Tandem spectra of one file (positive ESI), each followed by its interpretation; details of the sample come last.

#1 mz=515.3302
**VERY STRONG (50-100%)** 515.3298 [C22H43N8O6+ precursor]
**STRONG (20-50%)** 175.1189 [C6H15N4O2+],200.1396 [C9H18N3O2+]
**MEDIUM (5-20%)** 86.0965 [C5H12N+],183.1137,228.1342 [C10H18N3O3+],271.1769 [C12H23N4O3+],498.3058
**WEAK (0-5%)** 116.0713 [C5H10NO2+],155.1177 [C8H15N2O+],156.1138,158.0922 [C6H12N3O2+],199.1801 [C11H23N2O+],201.1431,211.1062,229.1431,272.1798,288.2036,341.2176 [C16H29N4O4+],384.2605 [C18H34N5O4+],394.2454 [C19H32N5O4+],499.3048
Likely formula C22H42N8O6 ([M+H]+, ion C22H43N8O6+). It comes off at 124 s.

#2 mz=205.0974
**VERY STRONG (50-100%)** 118.0652 [C8H8N+ from *c1c[nH]c2ccccc12],146.0600 [C9H8NO+]
**STRONG (20-50%)** 130.0653 [C9H8N+ indolylmethyl (quinolinium)],132.0807 [C9H10N+ from *Cc1c[nH]c2ccccc12],142.0652 [C10H8N+],143.0730 [C10H9N+•],144.0802 [C10H10N+]
**MEDIUM (5-20%)** 91.0546 [C7H7+],115.0542 [C9H7+],117.0591,119.0684,147.0635,155.0609,159.0913 [C10H11N2+ tryptophan immonium],170.0598 [C11H8NO+],188.0713 [C11H10NO2+]
**WEAK (0-5%)** 131.0695,133.0830,144.0419,145.0826,160.0789,171.0650
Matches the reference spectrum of Tryptophan. Formula C11H12N2O2, ion [M+H]+, structure NC(Cc1c[nH]c2ccccc12)C(=O)O. A positional isomer or stereoisomer could give the same spectrum. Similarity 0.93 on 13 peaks. It comes off at 57 s.

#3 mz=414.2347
**VERY STRONG (50-100%)** 147.0767 [C5H11N2O3+],244.1285 [C10H18N3O4+]
**MEDIUM (5-20%)** 70.0661,130.0497 [C5H8NO3+],143.1167,191.0586,219.0863,227.0988 [C5H15N4O6+],245.1351
**WEAK (0-5%)** 86.0984
Likely formula C18H31N5O6 ([M+H]+, ion C18H32N5O6+). It comes off at 79 s.
Ranked candidates for C18H31N5O6 [M+H]+: 0.06 CC(C)CC(NC(=O)CN)C(=O)N1CCCC1C(=O)NC(CCC(N)=O)C(=O)O (in silico); 0.05 CCC(C)C(NC(=O)CN)C(=O)N1CCCC1C(=O)NC(CCC(N)=O)C(=O)O (in silico); 0.89 something else

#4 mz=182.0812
**VERY STRONG (50-100%)** 91.0545 [C7H7+ benzyl/tropylium],95.0492 [C6H7O+ from *c1ccc(O)cc1],119.0489 [C8H7O+],123.0439 [C7H7O2+],136.0752 [C8H10NO+ tyrosine immonium]
**STRONG (20-50%)** 107.0492 [C7H7O+ hydroxybenzyl]
**MEDIUM (5-20%)** 92.0577,103.0545 [C8H7+],104.1075,105.0443,118.0649 [C8H8N+],120.0528,137.0788,147.0430 [C9H7O2+]
**WEAK (0-5%)** 77.0384 [C6H5+ phenyl],94.0406,96.0544,108.0541,109.0645 [C7H9O+ from *Cc1ccc(O)cc1],117.0567,121.0627,165.0536 [C9H9O3+]
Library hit: Tyrosine; C9H11NO3; [M+H]+; NC(Cc1ccc(O)cc1)C(=O)O. Regioisomers cannot be ruled out by MS2. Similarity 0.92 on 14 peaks. It comes off at 21 s.

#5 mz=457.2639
**VERY STRONG (50-100%)** 181.0974 [C9H13N2O2+],209.0912 [C10H13N2O3+]
**STRONG (20-50%)** 70.0655 [C4H8N+],169.1338 [C9H17N2O+],199.1065 [C9H15N2O3+],231.1697 [C11H23N2O3+]
**MEDIUM (5-20%)** 72.0812 [C4H10N+],84.0450 [C4H6NO+],86.0958 [C5H12N+],102.0550 [C4H8NO2+],129.1029 [C6H13N2O+],132.1012 [C6H14NO2+],170.1347,182.1006,197.1275 [C10H17N2O2+],200.1109,210.0934,227.1024 [C10H15N2O4+],280.1629,328.2217 [C16H30N3O4+],358.1713,455.2305
Likely formula C21H36N4O7 ([M+H]+, ion C21H37N4O7+). Likely class: Polypeptides. It comes off at 204 s.
Ranked candidates for C21H36N4O7 [M+H]+: 0.07 CC(C)CC(NC(=O)C(NC(=O)C1CCCN1C(=O)C(N)CCC(=O)O)C(C)C)C(=O)O (in silico); 0.04 CCC(C)C(NC(=O)C(NC(=O)C1CCCN1C(=O)C(N)CCC(=O)O)C(C)C)C(=O)O (in silico); 0.89 something else

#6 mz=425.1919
**VERY STRONG (50-100%)** 264.1224 [C14H18NO4+],341.1479 [C19H21N2O4+],389.1726
**STRONG (20-50%)** 116.0693,198.0913 [C13H12NO+]
**MEDIUM (5-20%)** 120.0800 [C8H10N+],129.0706 [C10H9+],132.0802 [C9H10N+],144.0798 [C10H10N+],162.0913 [C10H12NO+],171.0797 [C12H11O+],202.0854 [C12H12NO2+],213.1247,242.1034,246.1142 [C17H14N2+•],247.1179,263.1378 [C14H19N2O3+],265.1296 [C14H19NO4+•],282.1361,342.1546 [C16H24NO7+],390.1736,407.1847
Likely formula C20H28N2O8 ([M+H]+, ion C20H29N2O8+). It comes off at 185 s.
Ranked candidates for C20H28N2O8 [M+H]+: 0.19 O=C(CNC(Cc1ccccc1)C(=O)N1CCCC1C(=O)O)C(O)C(O)C(O)CO (in silico); 0.04 O=C(O)C1CCCN1C(=O)C(Cc1ccccc1)NCC1(O)OC(CO)C(O)C1O (in silico); 0.77 something else

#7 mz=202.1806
**VERY STRONG (50-100%)** 100.1121 [C6H14N+],142.1596 [C9H20N+]
**STRONG (20-50%)** 202.1805 [C11H24NO2+ precursor]
**MEDIUM (5-20%)** 86.0959 [C5H12N+],101.1161,143.1604,176.9814
**WEAK (0-5%)** 100.0885,146.1206
Likely formula C11H23NO2 ([M+H]+, ion C11H24NO2+). It comes off at 162 s.

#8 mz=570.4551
**VERY STRONG (50-100%)** 133.0851 [C6H13O3+]
**STRONG (20-50%)** 89.0597 [C4H9O2+],177.1103,371.2248 [C16H35O9+]
**MEDIUM (5-20%)** 221.1376 [C10H21O5+],327.2007 [C14H31O8+],372.2272,570.4621 [C29H64NO9+ precursor]
Likely formula C29H60O9 ([M+NH4]+, ion C29H64NO9+). Likely class: Organooxygen compounds. It comes off at 487 s.
Ranked candidates for C29H60O9 [M+NH4]+: 0.26 CCCCCCCCCCCC(C)OCCOCCOCCOCCOCCOCCOCCOCCO; 0.14 CCCCCCCCCCCCCOCCOCCOCCOCCOCCOCCOCCOCCO; 0.04 CCCCCCCCCCC(CC)OCCOCCOCCOCCOCCOCCOCCOCCO (in silico); 0.03 CCCCCCC(CCCCCC)OCCOCCOCCOCCOCCOCCOCCOCCO (in silico); 0.53 something else

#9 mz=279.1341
**VERY STRONG (50-100%)** 136.0759 [C8H10NO+ tyrosine immonium]
**STRONG (20-50%)** 116.0702 [C5H10NO2+ from *N1CCCC1C(=O)O]
**MEDIUM (5-20%)** 91.0541 [C7H7+ benzyl/tropylium],119.0492 [C8H7O+],137.0791
**WEAK (0-5%)** 70.0661,109.0639,114.0538 [C5H8NO2+ from *N1CCCC1C(=O)O],118.0657 [C8H8N+],120.0498,136.0269,147.0455
[M+H]+, C14H18N2O4, C(c1ccc(O)cc1)C(N)C(=O)N1CCCC1C(=O)O, tyrosyl-proline [level 2]. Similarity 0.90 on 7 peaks. It comes off at 43 s.

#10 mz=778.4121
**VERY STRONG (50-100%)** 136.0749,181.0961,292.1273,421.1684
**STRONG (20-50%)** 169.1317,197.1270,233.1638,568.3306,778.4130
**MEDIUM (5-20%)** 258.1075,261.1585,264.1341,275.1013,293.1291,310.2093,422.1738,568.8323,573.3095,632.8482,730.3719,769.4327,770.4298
No annotation. It comes off at 258 s.

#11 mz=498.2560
**VERY STRONG (50-100%)** 155.0824,231.0982 [C9H15N2O5+]
**STRONG (20-50%)** 127.0863 [C6H11N2O+]
**MEDIUM (5-20%)** 213.0914 [C14H13O2+],232.0979 [C16H12N2+•],240.1678,268.1615 [C8H22N5O5+]
The ion is C22H36N5O8+. It comes off at 185 s.

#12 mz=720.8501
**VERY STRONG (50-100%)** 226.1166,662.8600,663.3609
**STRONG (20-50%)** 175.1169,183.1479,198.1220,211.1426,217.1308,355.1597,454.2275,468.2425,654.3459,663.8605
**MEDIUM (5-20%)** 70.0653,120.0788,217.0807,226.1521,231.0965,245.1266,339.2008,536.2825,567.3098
Not annotated. It comes off at 245 s.

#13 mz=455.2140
**VERY STRONG (50-100%)** 215.1393 [C10H19N2O3+]
**MEDIUM (5-20%)** 70.0658 [C4H8N+],167.0813 [C8H11N2O2+],169.1326 [C9H17N2O+],195.0773 [C9H11N2O3+],213.0881,216.1430
**WEAK (0-5%)** 84.0452,102.0545,129.0649,168.0846,181.0955,209.0920,214.0914,223.0698,241.0830,292.1294,338.1354
The ion is C20H31N4O8+. It comes off at 162 s.

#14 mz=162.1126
**VERY STRONG (50-100%)** 102.0916 [C5H12NO+],103.0389 [C4H7O3+],162.1129 [C7H16NO3+ precursor]
**STRONG (20-50%)** 85.0292 [C4H5O2+]
**MEDIUM (5-20%)** 60.0826,101.0602 [C5H9O2+],160.1339
**WEAK (0-5%)** 104.0413
The ion is C7H16NO3+. It comes off at 15 s.

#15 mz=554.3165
**VERY STRONG (50-100%)** 245.1125 [C10H17N2O5+]
**STRONG (20-50%)** 183.1487 [C10H19N2O+],211.1435 [C11H19N2O2+]
**MEDIUM (5-20%)** 169.1330 [C9H17N2O+],212.1466,213.1233 [C10H17N2O3+],246.1154,310.2117 [C16H28N3O3+],554.3185 [C26H44N5O8+ precursor]
**WEAK (0-5%)** 70.0654 [C4H8N+],86.0962,116.0702,148.0595,184.1531,197.1275 [C10H17N2O2+],214.1270,247.1198,282.2168,311.2137,344.1815,407.2657,441.2335
Likely formula C26H43N5O8 ([M+H]+, ion C26H44N5O8+). It comes off at 210 s.
Ranked candidates for C26H43N5O8 [M+H]+: 0.09 CC(C)CC(N)C(=O)N1CCCC1C(=O)NC(C(=O)N1CCCC1C(=O)NC(CCC(=O)O)C(=O)O)C(C)C (in silico); 0.03 CCC(C)C(N)C(=O)N1CCCC1C(=O)NC(C(=O)N1CCCC1C(=O)NC(CCC(=O)O)C(=O)O)C(C)C (in silico); 0.88 something else

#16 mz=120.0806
**VERY STRONG (50-100%)** 103.0546 [C8H7+],105.0447
**STRONG (20-50%)** 77.0391 [C6H5+],91.0546 [C7H7+],95.0491
**MEDIUM (5-20%)** 92.0569,102.0453 [C8H6+•],104.0567,118.0648,120.0805 [C8H10N+ precursor]
**WEAK (0-5%)** 65.0394,78.0442,96.0546,103.0231,106.0479
The ion is C8H10N+. May be an in-source fragment. It comes off at 31 s.

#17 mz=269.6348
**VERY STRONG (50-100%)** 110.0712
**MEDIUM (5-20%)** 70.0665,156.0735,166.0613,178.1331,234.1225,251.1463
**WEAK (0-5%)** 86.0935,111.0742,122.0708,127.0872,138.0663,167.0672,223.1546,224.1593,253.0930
Unknown. It comes off at 35 s.

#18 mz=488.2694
**VERY STRONG (50-100%)** 199.0707 [C8H11N2O4+],226.0818 [C9H12N3O4+],244.0922 [C9H14N3O5+],294.1440 [C14H20N3O4+]
**STRONG (20-50%)** 84.0447 [C4H6NO+],86.0965 [C5H12N+],102.0552 [C4H8NO2+],136.0748 [C8H10NO+],181.0601 [C8H9N2O3+],183.1131 [C9H15N2O2+],200.1391 [C9H18N3O2+],209.0552 [C9H9N2O4+],216.0971 [C8H14N3O4+],245.1848 [C12H25N2O3+]
**MEDIUM (5-20%)** 110.0707 [C5H8N3+],157.0607 [C6H9N2O3+],175.1189 [C6H15N4O2+],183.1494 [C10H19N2O+],185.1628,226.1162,227.0670 [C9H11N2O5+],295.1477
Likely formula C21H37N5O8 ([M+H]+, ion C21H38N5O8+). Likely class: Polypeptides. It comes off at 218 s.
Ranked candidates for C21H37N5O8 [M+H]+: 0.06 CC(C)CC(NC(=O)C(CC(C)C)NC(=O)C(CC(N)=O)NC(=O)C(N)CCC(=O)O)C(=O)O (in silico); 0.05 CCC(C)C(NC(=O)C(CC(N)=O)NC(=O)C(N)CCC(=O)O)C(=O)NC(CC(C)C)C(=O)O (in silico); 0.03 CCC(C)C(NC(=O)C(CC(C)C)NC(=O)C(CC(N)=O)NC(=O)C(N)CCC(=O)O)C(=O)O (in silico); 0.86 something else

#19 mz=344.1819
**VERY STRONG (50-100%)** 70.0657 [C4H8N+],199.1083 [C9H15N2O3+],229.1184 [C10H17N2O4+]
**STRONG (20-50%)** 183.1127 [C9H15N2O2+],227.1040 [C13H13N3O+•]
**MEDIUM (5-20%)** 118.0867 [C5H12NO2+],230.1202,247.1338,344.1805 [C15H26N3O6+ precursor]
**WEAK (0-5%)** 71.0693,84.0415,136.0799,154.0868,155.0818,158.0446,184.1148,200.1081,201.1227 [C9H17N2O3+],211.1115,231.1039,245.1165
Likely formula C15H25N3O6 ([M+H]+, ion C15H26N3O6+). It comes off at 47 s.
Ranked candidates for C15H25N3O6 [M+H]+: 0.20 Pro-Glu-Val, CC(C)C(NC(=O)C(CCC(=O)O)NC(=O)C1CCCN1)C(=O)O; 0.80 something else

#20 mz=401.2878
**VERY STRONG (50-100%)** 175.1193 [C6H15N4O2+],401.2873 [C18H37N6O4+ precursor]
**STRONG (20-50%)** 86.0969 [C5H12N+],199.1812 [C11H23N2O+],271.1776
**MEDIUM (5-20%)** 116.0706 [C5H10NO2+],156.1138,158.0923 [C6H12N3O2+],176.1223,227.1767,288.2032 [C12H26N5O3+],384.2630
**WEAK (0-5%)** 87.0996,112.0873,115.0863 [C5H11N2O+],130.0975 [C5H12N3O+],157.1152,200.1850,228.1740,253.1665,272.1808,366.2496 [C18H32N5O3+]
isoleucylleucylarginine, CCC(C)C(N)C(=O)NC(CC(C)C)C(=O)NC(CCCN=C(N)N)C(=O)O or a close isomer (C18H36N6O4, [M+H]+). It comes off at 43 s.
Ranked candidates for C18H36N6O4 [M+H]+: 0.30 leucylleucylarginine, CC(C)CC(N)C(=O)NC(CC(C)C)C(=O)NC(CCCN=C(N)N)C(=O)O; 0.04 isoleucylleucylarginine, CCC(C)C(N)C(=O)NC(CC(C)C)C(=O)NC(CCCN=C(N)N)C(=O)O; 0.03 leucylisoleucylarginine, CCC(C)C(NC(=O)C(N)CC(C)C)C(=O)NC(CCCN=C(N)N)C(=O)O; 0.63 something else

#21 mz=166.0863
**VERY STRONG (50-100%)** 103.0543 [C8H7+],120.0808 [C8H10N+ phenylalanine immonium]
**MEDIUM (5-20%)** 91.0543 [C7H7+ benzyl/tropylium],93.0703 [C7H9+ from *Cc1ccccc1],104.0574,105.0446,121.0835
**WEAK (0-5%)** 77.0391,79.0545 [C6H7+ from *c1ccccc1],95.0493 [C6H7O+],102.0466,107.0490,118.0650 [C8H8N+],119.0723
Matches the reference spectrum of Phenylalanine. Formula C9H11NO2, ion [M+H]+, structure NC(Cc1ccccc1)C(=O)O. Stereochemistry is not determined. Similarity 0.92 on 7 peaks. It comes off at 32 s.

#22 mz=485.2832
**VERY STRONG (50-100%)** 485.2834 [C20H37N8O6+ precursor]
**STRONG (20-50%)** 127.0864 [C6H11N2O+],155.0813 [C7H11N2O2+]
**MEDIUM (5-20%)** 169.1346,173.0929,215.1151,226.1541 [C11H20N3O2+],254.1485 [C12H20N3O3+],411.2348 [C18H31N6O5+],428.2601 [C18H34N7O5+],468.2566 [C20H34N7O6+]
**WEAK (0-5%)** 70.0655 [C4H8N+],112.0879,156.0847,197.1292 [C10H17N2O2+],232.1417,238.1227,239.1512,272.1351 [C10H18N5O4+],336.2031 [C16H26N5O3+],393.2206 [C13H29N8O6+],410.2492 [C18H32N7O4+]
Likely formula C20H36N8O6 ([M+H]+, ion C20H37N8O6+). Likely class: Polypeptides. It comes off at 22 s.
Ranked candidates for C20H36N8O6 [M+H]+: 0.16 CC(C)C(NC(=O)C1CCCN1C(=O)CN)C(=O)NC(CCCNC(=N)N)C(=O)NCC(=O)O (in silico); 0.84 something else

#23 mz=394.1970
**VERY STRONG (50-100%)** 120.0808 [C8H10N+],183.1133 [C9H15N2O2+],201.1228 [C9H17N2O3+]
**STRONG (20-50%)** 102.0546 [C4H8NO2+],156.1002,166.0862 [C9H12NO2+]
**MEDIUM (5-20%)** 70.0663,72.0815 [C4H10N+],84.0446 [C4H6NO+],86.0963 [C5H12N+],110.0710 [C5H8N3+],129.1007,138.0903 [C8H12NO+],169.1327,185.1655 [C10H21N2O+],198.1252,202.1277,226.1182,257.1649,258.1450,372.2213,373.2272
Tentative: Glu-Val-Phe (C19H27N3O6, [M+H]+), CC(C)C(NC(=O)C(N)CCC(=O)O)C(=O)NC(Cc1ccccc1)C(=O)O, or a close isomer. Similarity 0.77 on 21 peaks. It comes off at 193 s.

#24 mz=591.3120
**VERY STRONG (50-100%)** 226.1182 [C10H16N3O3+],407.1915 [C19H27N4O6+]
**STRONG (20-50%)** 198.1233 [C9H16N3O2+],292.1284 [C14H18N3O4+],293.1129,310.1390 [C14H20N3O5+],408.1945
**MEDIUM (5-20%)** 70.0654 [C4H8N+],115.0861 [C5H11N2O+],157.1330 [C8H17N2O+],227.1210,247.1079 [C13H15N2O3+],390.1661 [C19H24N3O6+]
**WEAK (0-5%)** 86.0964,182.0807 [C9H12NO3+],185.1275,199.1266,244.1285,294.1161,311.1416,391.1676,409.1971
Likely formula C28H42N6O8 ([M+H]+, ion C28H43N6O8+). It comes off at 206 s.
Ranked candidates for C28H42N6O8 [M+H]+: 0.08 CCC(C)C(NC(=O)C(C)N)C(=O)N1CCCC1C(=O)NC(CCC(N)=O)C(=O)NC(Cc1ccc(O)cc1)C(=O)O (in silico); 0.06 CC(C)CC(NC(=O)C(C)N)C(=O)N1CCCC1C(=O)NC(CCC(N)=O)C(=O)NC(Cc1ccc(O)cc1)C(=O)O (in silico); 0.86 something else

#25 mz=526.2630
**VERY STRONG (50-100%)** 110.0714 [C5H8N3+],227.1136 [C9H15N4O3+],526.2590 [C22H36N7O8+ precursor]
**MEDIUM (5-20%)** 86.0981,111.0752,187.0713,209.1040,228.1177,234.1231 [C12H16N3O2+],340.1945,391.2065,392.2042,409.2202,410.2250,419.2028 [C19H27N6O5+],437.2201 [C15H31N7O8+•],508.2534 [C22H34N7O7+],509.2540
**WEAK (0-5%)** 251.1492
Likely formula C22H35N7O8 ([M+H]+, ion C22H36N7O8+). Likely class: Polypeptides. It comes off at 48 s.
Ranked candidates for C22H35N7O8 [M+H]+: 0.14 CCC(C)C(NC(=O)CNC(=O)C(N)CCC(=O)O)C(=O)NC(Cc1cnc[nH]1)C(=O)NC(C)C(=O)O (in silico); 0.08 CC(C)CC(NC(=O)CNC(=O)C(N)CCC(=O)O)C(=O)NC(Cc1cnc[nH]1)C(=O)NC(C)C(=O)O; 0.78 something else

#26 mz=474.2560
**VERY STRONG (50-100%)** 201.1238 [C9H17N2O3+]
**STRONG (20-50%)** 133.0609 [C4H9N2O3+],183.1112 [C7H13N5O+•],229.1177 [C10H17N2O4+],246.1433 [C10H20N3O4+]
**MEDIUM (5-20%)** 86.0966 [C5H12N+],102.0561,184.1114 [C13H14N+],202.1283,211.1073 [C10H15N2O3+]
**WEAK (0-5%)** 72.0821,138.0914 [C8H12NO+],156.1051,185.1660,201.0805,230.1230,324.1961
Likely formula C20H35N5O8 ([M+H]+, ion C20H36N5O8+). It comes off at 63 s.
Ranked candidates for C20H35N5O8 [M+H]+: 0.18 CC(C)CC(NC(=O)C(NC(=O)C(N)CCC(=O)O)C(C)C)C(=O)NC(CC(N)=O)C(=O)O (in silico); 0.04 CCC(C)C(NC(=O)C(NC(=O)C(N)CCC(=O)O)C(C)C)C(=O)NC(CC(N)=O)C(=O)O (in silico); 0.78 something else

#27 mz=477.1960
**VERY STRONG (50-100%)** 378.1284,477.1963 [C20H30N4NaO8+ precursor]
**STRONG (20-50%)** 237.1205 [C10H18N2NaO3+]
**MEDIUM (5-20%)** 138.0541 [C7H8NO2+],215.1367 [C8H20N2NaO3+],235.0707 [C11H11N2O4+],238.1261,263.0648,281.0710,379.1304
**WEAK (0-5%)** 140.0623,360.1198,380.1409 [C15H23N3NaO7+],394.0920
Likely formula C20H30N4O8 ([M+Na]+, ion C20H30N4NaO8+). It comes off at 162 s.
Ranked candidates for C20H30N4O8 [M+Na]+: 0.23 CC(C)C(NC(=O)C1CCCN1C(=O)C(CCC(=O)O)NC(=O)C1CCC(=O)N1)C(=O)O (in silico); 0.77 something else

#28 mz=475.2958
**VERY STRONG (50-100%)** 251.0444,307.1080 [C16H20O4P+],363.1698 [C20H28O4P+]
**STRONG (20-50%)** 308.1135,364.1746
**MEDIUM (5-20%)** 252.0500,275.1572,419.2324 [C24H36O4P+]
**WEAK (0-5%)** 363.0943,383.2094,420.2437
Likely formula C28H43O4P ([M+H]+, ion C28H44O4P+). It comes off at 500 s.
Ranked candidates for C28H43O4P [M+H]+: 0.30 bis(2,4-ditert-butylphenyl) hydrogen phosphate, CC(C)(C)c1ccc(OP(=O)(O)Oc2ccc(C(C)(C)C)cc2C(C)(C)C)c(C(C)(C)C)c1; 0.07 bis(2,6-ditert-butylphenyl) hydrogen phosphate, CC(C)(C)c1cccc(C(C)(C)C)c1OP(=O)(O)Oc1c(C(C)(C)C)cccc1C(C)(C)C; 0.04 CC(C)(C)CC(C)(C)c1ccc(OP(=O)(O)Oc2ccc(C(C)(C)CC(C)(C)C)cc2)cc1; 0.03 bis(3,5-ditert-butylphenyl) hydrogen phosphate, CC(C)(C)c1cc(OP(=O)(O)Oc2cc(C(C)(C)C)cc(C(C)(C)C)c2)cc(C(C)(C)C)c1; 0.56 something else

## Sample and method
Source given for the study: food metagenome
Instrument: maXis
Preparation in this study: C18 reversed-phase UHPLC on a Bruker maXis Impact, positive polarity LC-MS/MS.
Method: maXis Impact C18 RP-UHPLC positive mode
Material: cheese, brie
Setting: food
Data set: GFOP CMI workshop test data
